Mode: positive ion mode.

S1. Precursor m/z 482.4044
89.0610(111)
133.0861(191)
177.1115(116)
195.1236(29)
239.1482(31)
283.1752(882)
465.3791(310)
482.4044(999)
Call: Ion C25H56NO7+, likely [M+NH4]+ of C25H52O7; structure open. (p = 0.94). Eluted at 2.0 min.
Ranked candidates for C25H52O7 [M+NH4]+: 0.22 CCCCCCCCCCCCCOCCOCCOCCOCCOCCOCCO; 0.10 CCCCCCCCCCCC(C)OCCOCCOCCOCCOCCOCCO (in silico); 0.68 something else
Annotated peaks: 482.4044 = precursor; 465.3791 = C25H53O7+ (NH3 lost); 283.1752 = C12H27O7+ (C13H29N lost)

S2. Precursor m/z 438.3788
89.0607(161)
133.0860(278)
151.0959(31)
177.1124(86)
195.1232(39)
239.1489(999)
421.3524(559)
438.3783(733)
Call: Ion C23H52NO6+, likely [M+NH4]+ of C23H48O6; structure open. Likely class: Organooxygen compounds. (p = 0.98). Eluted at 2.1 min.
Ranked candidates for C23H48O6 [M+NH4]+: 0.20 2-[2-[2-[2-(2-tridecoxyethoxy)ethoxy]ethoxy]ethoxy]ethanol, CCCCCCCCCCCCCOCCOCCOCCOCCOCCO; 0.08 CCCCCCCCCCCC(C)OCCOCCOCCOCCOCCO (in silico); 0.03 CC(C)CC(C)CCCC(C)CCOCCOCCOCCOCCOCCO; 0.69 something else
Annotated peaks: 438.3783 = precursor; 421.3524 = C23H49O6+ (NH3 lost); 239.1489 = C10H23O6+ (C13H29N lost)

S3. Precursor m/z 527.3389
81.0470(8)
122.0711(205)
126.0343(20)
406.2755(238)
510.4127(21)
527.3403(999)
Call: Ion C30H47N4O2S+, likely [M]+ of C30H47N4O2S; structure open. (p = 0.94). Eluted at 1.7 min.
Ranked candidates for C30H47N4O2S [M]+: 0.13 CCCCCC=CCC=CCCCCCCCC(=O)OCCc1sc[n+](Cc2cnc(C)nc2N)c1C (in silico); 0.06 CCCCCC=CCC=CCCCCCCCC(=O)Nc1nc(C)ncc1C[n+]1csc(CCO)c1C (in silico); 0.81 something else
Annotated peaks: 527.3403 = precursor; 122.0711 = C6H8N3+

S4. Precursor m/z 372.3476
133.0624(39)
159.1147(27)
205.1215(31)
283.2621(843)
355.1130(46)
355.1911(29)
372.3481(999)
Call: Composition C22H46NO3+; not identified further. (p = 0.97). Eluted at 1.8 min.
Ranked candidates for C22H46NO3 [M]+: 0.30 2-hexadecanoyloxyethyl-(2-hydroxyethyl)-dimethylazanium, CCCCCCCCCCCCCCCC(=O)OCC[N+](C)(C)CCO; 0.70 something else
Annotated peaks: 372.3481 = precursor; 283.2621 = C18H35O2+ (C4H11NO lost)

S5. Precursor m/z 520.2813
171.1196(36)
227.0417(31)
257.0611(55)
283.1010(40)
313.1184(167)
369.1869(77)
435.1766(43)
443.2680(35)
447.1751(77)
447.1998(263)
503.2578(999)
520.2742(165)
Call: Best formula C25H43N3O5S as [M+Na]+; not identified further. Eluted at 2.0 min.
Annotated peaks: 503.2578 = C25H40N2NaO5S+ (NH3 lost); 313.1184 = C12H22N2NaO4S+

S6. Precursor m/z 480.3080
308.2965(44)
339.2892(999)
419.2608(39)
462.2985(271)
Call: Lipid: LPE 18:1 (C23H46NO7P, [M+H]+). Eluted at 1.8 min.
Annotated peaks: 462.2985 = C23H45NO6P+ (H2O lost); 339.2892 = C21H39O3+ (C2H8NO4P lost); 308.2965 = C20H38NO+ (C3H9O6P lost)

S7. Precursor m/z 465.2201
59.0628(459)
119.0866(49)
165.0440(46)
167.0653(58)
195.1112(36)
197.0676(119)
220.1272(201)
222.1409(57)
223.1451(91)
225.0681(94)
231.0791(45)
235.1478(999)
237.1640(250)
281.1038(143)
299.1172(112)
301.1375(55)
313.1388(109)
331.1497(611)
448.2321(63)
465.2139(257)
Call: No confident match or formula. Eluted at 1.9 min.

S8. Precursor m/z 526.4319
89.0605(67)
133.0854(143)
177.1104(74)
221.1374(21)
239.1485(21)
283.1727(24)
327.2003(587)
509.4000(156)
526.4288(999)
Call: Ion C27H60NO8+, likely [M+NH4]+ of C27H56O8; structure open. (p = 0.92). Eluted at 2.0 min.
Annotated peaks: 526.4288 = precursor; 327.2003 = C14H31O8+ (C13H29N lost)

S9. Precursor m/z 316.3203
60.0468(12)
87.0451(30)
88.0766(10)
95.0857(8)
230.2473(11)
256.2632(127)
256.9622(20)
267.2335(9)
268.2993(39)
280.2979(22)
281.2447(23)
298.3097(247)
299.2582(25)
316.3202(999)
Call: Ion C19H42NO2+, likely [M+H]+ of C19H41NO2; structure open. (p = 0.98). Eluted at 2.1 min.
Annotated peaks: 316.3202 = precursor; 298.3097 = C19H40NO+ (H2O lost); 268.2993 = C18H38N+ (CH4O2 lost); 256.2632 = C16H34NO+ (C3H8O lost); 230.2473 = C14H32NO+ (C5H10O lost); 88.0766 = C4H10NO+; 87.0451 = C4H7O2+

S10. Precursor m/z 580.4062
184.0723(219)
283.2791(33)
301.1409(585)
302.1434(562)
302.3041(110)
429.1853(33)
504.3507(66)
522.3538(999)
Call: No annotation. Eluted at 1.7 min.

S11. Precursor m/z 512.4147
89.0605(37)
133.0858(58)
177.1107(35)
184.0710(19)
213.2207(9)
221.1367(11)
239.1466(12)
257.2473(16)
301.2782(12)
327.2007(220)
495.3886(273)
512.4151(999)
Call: Ion C26H58NO8+, likely [M+NH4]+ of C26H54O8; structure open. Likely class: Organooxygen compounds. (p = 0.95). Eluted at 1.8 min.
Ranked candidates for C26H54O8 [M+NH4]+: 0.18 Dodecylheptaglycol, CCCCCCCCCCCCOCCOCCOCCOCCOCCOCCOCCO; 0.07 CCCCCCCCCCC(C)OCCOCCOCCOCCOCCOCCOCCO (in silico); 0.06 CCCCCCCC(CCCC)OCCOCCOCCOCCOCCOCCOCCO; 0.69 something else
Annotated peaks: 512.4151 = precursor; 495.3886 = C26H55O8+ (NH3 lost); 327.2007 = C14H31O8+ (C12H27N lost); 257.2473 = C16H33O2+; 133.0858 = C6H13O3+; 89.0605 = C4H9O2+

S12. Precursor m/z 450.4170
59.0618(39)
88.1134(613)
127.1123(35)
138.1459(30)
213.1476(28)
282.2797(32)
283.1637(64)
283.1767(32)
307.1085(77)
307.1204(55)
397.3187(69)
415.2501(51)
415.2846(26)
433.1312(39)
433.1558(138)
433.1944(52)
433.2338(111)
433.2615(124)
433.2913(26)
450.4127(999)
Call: No confident match or formula. Eluted at 1.8 min.

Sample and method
Organism or sample type: Homo sapiens
Study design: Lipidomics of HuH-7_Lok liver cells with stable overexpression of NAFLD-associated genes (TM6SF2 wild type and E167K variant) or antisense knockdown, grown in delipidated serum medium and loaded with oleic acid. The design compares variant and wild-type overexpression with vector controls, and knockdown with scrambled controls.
Method: positive mode QTOF
Treatment: BSA-oleic acid
Medium: delipidated serum DMEM
Strain: HuH-7_Lok
Time: 24 hours
Dose: 200 uM
Material: cells
Genotype: TM6SF2 wild type overexpression
Title: Metabolomics Workbench ST000680 - GNPS - Functional genomics study on Non Alcoholic fatty liver disease (NAFLD) - part III
